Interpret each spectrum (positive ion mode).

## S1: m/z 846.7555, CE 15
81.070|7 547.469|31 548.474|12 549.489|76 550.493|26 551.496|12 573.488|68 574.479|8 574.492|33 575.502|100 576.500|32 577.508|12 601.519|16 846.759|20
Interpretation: The ion is C53H100NO6+. Likely class: Glycerolipids. RT = 11.6 min.
Annotated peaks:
  81.070 C6H9+
  547.469 C35H63O4+
  549.489 C35H65O4+
  573.488 C37H65O4+
  574.479 C36H64NO4+
  575.502 C37H67O4+
  576.500 C36H66NO4+
  601.519 C39H69O4+
  846.759 C53H100NO6+ precursor

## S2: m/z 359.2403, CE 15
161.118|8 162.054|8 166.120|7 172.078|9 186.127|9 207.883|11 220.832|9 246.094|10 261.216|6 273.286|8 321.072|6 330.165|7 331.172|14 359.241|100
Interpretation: No confident match or formula. RT = 10.6 min

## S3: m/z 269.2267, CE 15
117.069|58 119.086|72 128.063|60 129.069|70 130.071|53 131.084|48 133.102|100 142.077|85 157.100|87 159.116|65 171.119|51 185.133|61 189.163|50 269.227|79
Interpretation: The ion is C20H29+. RT = 10.2 min.
Annotated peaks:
  117.069 C9H9+
  119.086 C9H11+
  129.069 C10H9+
  131.084 C10H11+
  133.102 C10H13+
  157.100 C12H13+
  159.116 C12H15+
  185.133 C14H17+ (C6H12 lost)
  189.163 C14H21+ (C6H8 lost)
  269.227 C20H29+ precursor

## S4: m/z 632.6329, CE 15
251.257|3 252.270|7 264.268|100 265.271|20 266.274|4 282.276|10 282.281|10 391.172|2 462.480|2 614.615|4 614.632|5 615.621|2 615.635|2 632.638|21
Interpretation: Cer 18:1;O2/24:0, C42H83NO3, [M+H-H2O]+; ceramide by its class-specific fragments. RT = 11.1 min.
Annotated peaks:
  252.270 C17H34N+
  264.268 C18H34N+
  282.281 C18H36NO+
  632.638 C42H82NO2+ precursor

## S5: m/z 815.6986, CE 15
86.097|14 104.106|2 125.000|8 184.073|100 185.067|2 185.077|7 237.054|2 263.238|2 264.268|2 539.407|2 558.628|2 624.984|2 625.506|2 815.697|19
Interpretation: Lipid: SM 42:1;O2 (C47H95N2O6P, [M+H]+). Only the total of carbons and double bonds is known. RT = 10.5 min.
Annotated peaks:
  86.097 C5H12N+
  125.000 C2H6O4P+
  184.073 C5H15NO4P+
  815.697 C47H96N2O6P+ precursor

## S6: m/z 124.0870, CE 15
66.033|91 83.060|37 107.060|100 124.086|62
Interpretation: The ion is C6H10N3+. Likely class: Diazines. RT = 11.6 min.
Annotated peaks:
  66.033 C4H4N+ (C2H6N2 lost)
  83.060 C4H7N2+ (C2H3N lost)
  107.060 C6H7N2+ (NH3 lost)
  124.086 C6H10N3+ precursor

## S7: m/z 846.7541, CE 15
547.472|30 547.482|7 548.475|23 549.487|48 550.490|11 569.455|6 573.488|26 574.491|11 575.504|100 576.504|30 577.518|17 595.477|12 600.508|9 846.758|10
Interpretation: The ion is C53H100NO6+. Likely class: Glycerolipids. RT = 11.3 min.
Annotated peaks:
  547.472 C35H63O4+
  549.487 C35H65O4+
  573.488 C37H65O4+
  575.504 C37H67O4+
  576.504 C36H66NO4+
  577.518 C37H69O4+
  846.758 C53H100NO6+ precursor

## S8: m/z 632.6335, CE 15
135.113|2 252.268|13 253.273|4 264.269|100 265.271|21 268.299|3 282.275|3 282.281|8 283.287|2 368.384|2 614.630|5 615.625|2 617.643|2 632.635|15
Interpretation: The ion is C42H82NO2+. Likely class: Sphingolipids. RT = 11.6 min.
Annotated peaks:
  252.268 C17H34N+
  264.269 C18H34N+
  282.281 C18H36NO+
  632.635 C42H82NO2+ precursor

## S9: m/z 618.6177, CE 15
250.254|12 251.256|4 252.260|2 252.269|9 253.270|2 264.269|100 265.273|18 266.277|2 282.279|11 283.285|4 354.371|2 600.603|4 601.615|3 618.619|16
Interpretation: The ion is C41H80NO2+. Likely class: Sphingolipids. RT = 10.0 min.
Annotated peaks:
  250.254 C17H32N+
  252.269 C17H34N+
  264.269 C18H34N+
  282.279 C18H36NO+
  618.619 C41H80NO2+ precursor

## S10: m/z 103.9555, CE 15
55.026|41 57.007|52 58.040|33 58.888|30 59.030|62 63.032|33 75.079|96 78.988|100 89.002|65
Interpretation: Unassigned. RT = 10.7 min

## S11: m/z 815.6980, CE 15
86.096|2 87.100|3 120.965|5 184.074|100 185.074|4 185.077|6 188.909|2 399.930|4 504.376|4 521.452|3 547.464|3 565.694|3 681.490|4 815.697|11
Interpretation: sphingomyelin; SM 42:1;O2; C47H95N2O6P; [M+H]+. RT = 10.7 min.
Annotated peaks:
  184.074 C5H15NO4P+
  815.697 C47H96N2O6P+ precursor

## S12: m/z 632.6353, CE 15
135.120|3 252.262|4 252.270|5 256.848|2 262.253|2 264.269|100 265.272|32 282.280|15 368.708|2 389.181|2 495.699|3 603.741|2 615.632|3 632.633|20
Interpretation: Head-group and chain ions give ceramide: Cer 18:1;O2/24:0, C42H83NO3, [M+H-H2O]+. RT = 11.4 min.
Annotated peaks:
  252.270 C17H34N+
  264.269 C18H34N+
  282.280 C18H36NO+
  632.633 C42H82NO2+ precursor

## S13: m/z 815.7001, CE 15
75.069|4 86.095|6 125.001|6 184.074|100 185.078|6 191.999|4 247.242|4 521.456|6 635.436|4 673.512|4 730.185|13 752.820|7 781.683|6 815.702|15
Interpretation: sphingomyelin; SM 42:1;O2; C47H95N2O6P; [M+H]+. Sum composition; the individual chains are not resolved. RT = 10.8 min.
Annotated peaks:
  86.095 C5H12N+
  125.001 C2H6O4P+
  184.074 C5H15NO4P+
  815.702 C47H96N2O6P+ precursor

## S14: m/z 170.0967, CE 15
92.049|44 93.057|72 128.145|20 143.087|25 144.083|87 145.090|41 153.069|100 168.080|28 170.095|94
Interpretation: The ion is C12H12N+. Likely class: Benzene and substituted derivatives. RT = 11.3 min.
Annotated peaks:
  92.049 C6H6N+ (C6H6 lost)
  143.087 C11H11+ (HCN lost)
  153.069 C12H9+ (NH3 lost)
  170.095 C12H12N+ precursor

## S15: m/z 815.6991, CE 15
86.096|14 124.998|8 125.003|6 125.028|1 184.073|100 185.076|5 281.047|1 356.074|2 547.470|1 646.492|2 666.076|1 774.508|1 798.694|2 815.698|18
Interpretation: Fragments are those of a sphingomyelin. Mass fits SM 42:1;O2, C47H95N2O6P, as [M+H]+. Sum composition; the individual chains are not resolved. RT = 10.4 min.
Annotated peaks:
  86.096 C5H12N+
  124.998 C4HN2O3+
  184.073 C5H15NO4P+
  815.698 C47H96N2O6P+ precursor

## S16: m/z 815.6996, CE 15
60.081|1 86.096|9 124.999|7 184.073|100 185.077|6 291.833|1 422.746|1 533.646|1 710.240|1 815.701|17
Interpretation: Lipid: SM 42:1;O2 (C47H95N2O6P, [M+H]+). RT = 10.1 min.
Annotated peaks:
  86.096 C5H12N+
  184.073 C5H15NO4P+
  815.701 C47H96N2O6P+ precursor

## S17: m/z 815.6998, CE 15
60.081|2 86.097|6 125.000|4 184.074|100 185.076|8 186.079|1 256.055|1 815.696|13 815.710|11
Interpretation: Level 3: SM 42:1;O2 | C47H95N2O6P | [M+H]+. Sum composition; the individual chains are not resolved. RT = 10.0 min.
Annotated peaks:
  86.097 C5H12N+
  125.000 C2H6O4P+
  184.074 C5H15NO4P+
  815.696 C47H96N2O6P+ precursor

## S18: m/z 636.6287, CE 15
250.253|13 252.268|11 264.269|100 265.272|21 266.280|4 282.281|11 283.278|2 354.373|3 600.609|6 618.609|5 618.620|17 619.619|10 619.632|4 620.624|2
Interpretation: Head-group and chain ions give ceramide: Cer 18:1;O2/23:0, C41H81NO3, [M+H]+. Double-bond positions are not determined. RT = 9.9 min.
Annotated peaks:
  250.253 C17H32N+
  252.268 C17H34N+
  264.269 C18H34N+
  282.281 C18H36NO+
  600.609 C41H78NO+ (2 H2O lost)
  618.620 C41H80NO2+ (H2O lost)

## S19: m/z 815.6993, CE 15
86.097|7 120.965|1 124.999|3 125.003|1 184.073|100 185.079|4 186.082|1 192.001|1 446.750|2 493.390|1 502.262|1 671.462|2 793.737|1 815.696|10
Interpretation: [M+H]+ of SM 42:1;O2, C47H95N2O6P (rule-based lipid annotation). Sum composition; the individual chains are not resolved. RT = 10.2 min.
Annotated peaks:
  86.097 C5H12N+
  184.073 C5H15NO4P+
  815.696 C47H96N2O6P+ precursor

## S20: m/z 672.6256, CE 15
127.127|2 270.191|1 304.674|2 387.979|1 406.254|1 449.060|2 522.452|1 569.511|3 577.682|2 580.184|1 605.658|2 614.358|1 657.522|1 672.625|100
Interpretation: No annotation. RT = 11.1 min

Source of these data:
Instrument: Waters SYNAPT G2-S
